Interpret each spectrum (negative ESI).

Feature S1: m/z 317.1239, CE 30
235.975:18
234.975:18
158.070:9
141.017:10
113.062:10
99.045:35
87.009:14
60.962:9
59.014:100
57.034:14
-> Ion formula C14H21O8-; adduct and structure open. This ion alone may not settle the call. Elutes at 1739 s.
Peak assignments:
- 113.062 C6H9O2-
- 99.045 C5H7O2-
- 87.009 C3H3O3-
- 59.014 C2H3O2-
- 57.034 C3H5O-

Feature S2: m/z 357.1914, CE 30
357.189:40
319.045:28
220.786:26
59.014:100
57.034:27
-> Ion formula C18H29O7-; adduct and structure open. Elutes at 1738 s.
Peak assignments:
- 357.189 C18H29O7- (precursor)
- 59.014 C2H3O2-
- 57.034 C3H5O-

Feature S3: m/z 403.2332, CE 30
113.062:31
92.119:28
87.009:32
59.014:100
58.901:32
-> Ion formula C20H35O8-; adduct and structure open. Elutes at 1738 s.
Peak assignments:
- 113.062 C6H9O2-
- 87.009 C3H3O3-
- 59.014 C2H3O2-

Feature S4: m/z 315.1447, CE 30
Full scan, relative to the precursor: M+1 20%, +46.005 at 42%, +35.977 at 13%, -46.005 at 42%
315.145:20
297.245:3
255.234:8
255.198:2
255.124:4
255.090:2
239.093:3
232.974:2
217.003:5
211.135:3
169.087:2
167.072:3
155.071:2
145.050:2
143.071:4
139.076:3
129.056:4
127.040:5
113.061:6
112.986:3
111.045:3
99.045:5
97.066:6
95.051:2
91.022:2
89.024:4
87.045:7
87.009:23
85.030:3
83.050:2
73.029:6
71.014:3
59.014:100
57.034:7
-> Best ion formula, uncertain: C15H23O7-. Elutes at 1743 s.
Peak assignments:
- 315.145 C15H23O7- (precursor)
- 255.124 C13H19O5-
- 143.071 C7H11O3-
- 127.040 C6H7O3-
- 113.061 C6H9O2-
- 99.045 C5H7O2-
- 97.066 C6H9O-
- 89.024 C3H5O3-
- 87.045 C4H7O2-
- 87.009 C3H3O3-
- 73.029 C3H5O2-
- 59.014 C2H3O2-
- 57.034 C3H5O-

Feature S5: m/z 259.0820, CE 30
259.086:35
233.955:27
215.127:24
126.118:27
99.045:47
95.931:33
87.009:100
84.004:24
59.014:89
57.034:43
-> Ion formula C11H15O7-; adduct and structure open. Elutes at 1742 s.
Peak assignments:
- 99.045 C5H7O2-
- 87.009 C3H3O3-
- 59.014 C2H3O2-
- 57.034 C3H5O-

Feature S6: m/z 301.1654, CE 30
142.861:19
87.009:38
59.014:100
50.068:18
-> Ion formula C15H25O6-; adduct and structure open. Elutes at 1742 s.
Peak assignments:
- 87.009 C3H3O3-
- 59.014 C2H3O2-

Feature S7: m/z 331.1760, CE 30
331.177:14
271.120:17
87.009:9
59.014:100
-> Ion formula C16H27O7-; adduct and structure open. Elutes at 1740 s.
Peak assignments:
- 331.177 C16H27O7- (precursor)
- 87.009 C3H3O3-
- 59.014 C2H3O2-

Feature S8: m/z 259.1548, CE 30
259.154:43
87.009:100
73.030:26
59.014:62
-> Ion formula C13H23O5-; adduct and structure open. Elutes at 1738 s.
Peak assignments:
- 259.154 C13H23O5- (precursor)
- 87.009 C3H3O3-
- 73.030 C3H5O2-
- 59.014 C2H3O2-

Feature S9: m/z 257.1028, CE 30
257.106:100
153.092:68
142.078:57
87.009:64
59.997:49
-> Ion formula C12H17O6-; adduct and structure open. Elutes at 1742 s.
Peak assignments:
- 257.106 C12H17O6- (precursor)
- 153.092 C9H13O2-
- 142.078 C11H10-•
- 87.009 C3H3O3-

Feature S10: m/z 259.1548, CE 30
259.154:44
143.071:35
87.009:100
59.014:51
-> Ion formula C13H23O5-; adduct and structure open. Elutes at 1744 s.
Peak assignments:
- 259.154 C13H23O5- (precursor)
- 143.071 C7H11O3-
- 87.009 C3H3O3-
- 59.014 C2H3O2-

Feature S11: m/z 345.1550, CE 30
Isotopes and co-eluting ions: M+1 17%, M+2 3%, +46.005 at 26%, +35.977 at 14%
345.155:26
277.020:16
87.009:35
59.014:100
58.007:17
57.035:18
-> Ion formula C16H25O8-; adduct and structure open. Elutes at 1743 s.
Peak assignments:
- 345.155 C16H25O8- (precursor)
- 87.009 C3H3O3-
- 59.014 C2H3O2-
- 57.035 C3H5O-

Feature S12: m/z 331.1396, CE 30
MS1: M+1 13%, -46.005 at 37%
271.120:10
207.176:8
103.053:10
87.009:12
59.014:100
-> Ion formula C15H23O8-; adduct and structure open. Elutes at 1742 s.
Peak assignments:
- 87.009 C3H3O3-
- 59.014 C2H3O2-

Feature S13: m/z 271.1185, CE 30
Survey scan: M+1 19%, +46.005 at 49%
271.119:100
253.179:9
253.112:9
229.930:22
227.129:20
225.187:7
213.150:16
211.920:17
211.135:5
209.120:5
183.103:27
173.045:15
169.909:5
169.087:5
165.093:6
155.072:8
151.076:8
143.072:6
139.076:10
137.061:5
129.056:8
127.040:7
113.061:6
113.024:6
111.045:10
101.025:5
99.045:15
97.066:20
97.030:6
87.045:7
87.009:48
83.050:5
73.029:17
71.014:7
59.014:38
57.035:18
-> Ion formula C13H19O6-; adduct and structure open. Elutes at 1742 s.
Peak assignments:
- 271.119 C13H19O6- (precursor)
- 227.129 C12H19O4-
- 183.103 C10H15O3-
- 173.045 C7H9O5-
- 169.087 C9H13O3-
- 165.093 C10H13O2-
- 155.072 C8H11O3-
- 151.076 C9H11O2-
- 143.072 C7H11O3-
- 139.076 C8H11O2-
- 137.061 C8H9O2-
- 129.056 C6H9O3-
- 127.040 C6H7O3-
- 113.061 C6H9O2-
- 113.024 C5H5O3-
- 111.045 C6H7O2-
- 101.025 C4H5O3-
- 99.045 C5H7O2-
- 97.066 C6H9O-
- 97.030 C5H5O2-
- 87.045 C4H7O2-
- 87.009 C3H3O3-
- 83.050 C5H7O-
- 73.029 C3H5O2-
- 71.014 C3H3O2-
- 59.014 C2H3O2-
- 57.035 C3H5O-

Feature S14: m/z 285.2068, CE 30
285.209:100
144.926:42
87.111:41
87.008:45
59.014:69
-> Ion formula C16H29O4-; adduct and structure open. Elutes at 1744 s.
Peak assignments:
- 285.209 C16H29O4- (precursor)
- 87.008 C3H3O3-
- 59.014 C2H3O2-

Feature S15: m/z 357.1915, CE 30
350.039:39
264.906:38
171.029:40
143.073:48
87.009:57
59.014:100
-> Ion formula C18H29O7-; adduct and structure open. Elutes at 1744 s.
Peak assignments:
- 171.029 C7H7O5-
- 87.009 C3H3O3-
- 59.014 C2H3O2-

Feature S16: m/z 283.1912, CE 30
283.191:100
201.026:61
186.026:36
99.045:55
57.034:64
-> Ion formula C16H27O4-; adduct and structure open. Elutes at 1743 s.
Peak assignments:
- 283.191 C16H27O4- (precursor)
- 99.045 C5H7O2-
- 57.034 C3H5O-

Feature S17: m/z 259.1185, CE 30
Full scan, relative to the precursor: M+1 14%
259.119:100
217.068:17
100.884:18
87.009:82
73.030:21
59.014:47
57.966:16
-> Ion formula C12H19O6-; adduct and structure open. Elutes at 1740 s.
Peak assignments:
- 259.119 C12H19O6- (precursor)
- 87.009 C3H3O3-
- 73.030 C3H5O2-
- 59.014 C2H3O2-

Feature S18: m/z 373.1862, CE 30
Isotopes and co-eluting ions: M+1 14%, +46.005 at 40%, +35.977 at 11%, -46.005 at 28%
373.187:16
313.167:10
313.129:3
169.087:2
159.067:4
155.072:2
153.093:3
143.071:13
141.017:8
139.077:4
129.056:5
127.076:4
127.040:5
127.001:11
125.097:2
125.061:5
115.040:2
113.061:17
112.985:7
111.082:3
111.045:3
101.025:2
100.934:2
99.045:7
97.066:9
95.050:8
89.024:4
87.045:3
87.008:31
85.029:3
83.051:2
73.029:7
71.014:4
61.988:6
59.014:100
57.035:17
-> Ion formula C18H29O8-; adduct and structure open. Elutes at 1744 s.
Peak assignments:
- 373.187 C18H29O8- (precursor)
- 159.067 C7H11O4-
- 143.071 C7H11O3-
- 139.077 C8H11O2-
- 129.056 C6H9O3-
- 127.040 C6H7O3-
- 125.061 C7H9O2-
- 113.061 C6H9O2-
- 99.045 C5H7O2-
- 97.066 C6H9O-
- 95.050 C6H7O-
- 87.008 C3H3O3-
- 73.029 C3H5O2-
- 71.014 C3H3O2-
- 59.014 C2H3O2-
- 57.035 C3H5O-

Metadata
Source: Caenorhabditis elegans
Mass spectrometer: Thermo Orbitrap ID-X Tribrid
Preparation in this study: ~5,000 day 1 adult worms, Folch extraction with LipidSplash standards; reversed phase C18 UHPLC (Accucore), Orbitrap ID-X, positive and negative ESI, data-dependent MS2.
Medium: NGM plates with OP50, 51 mM NaCl
Genotype: osm-8(dr170) mutant
Time: day 1 adult
Method: negative mode lipidomics, C18
Material: whole worms (day 1 adults)
Project: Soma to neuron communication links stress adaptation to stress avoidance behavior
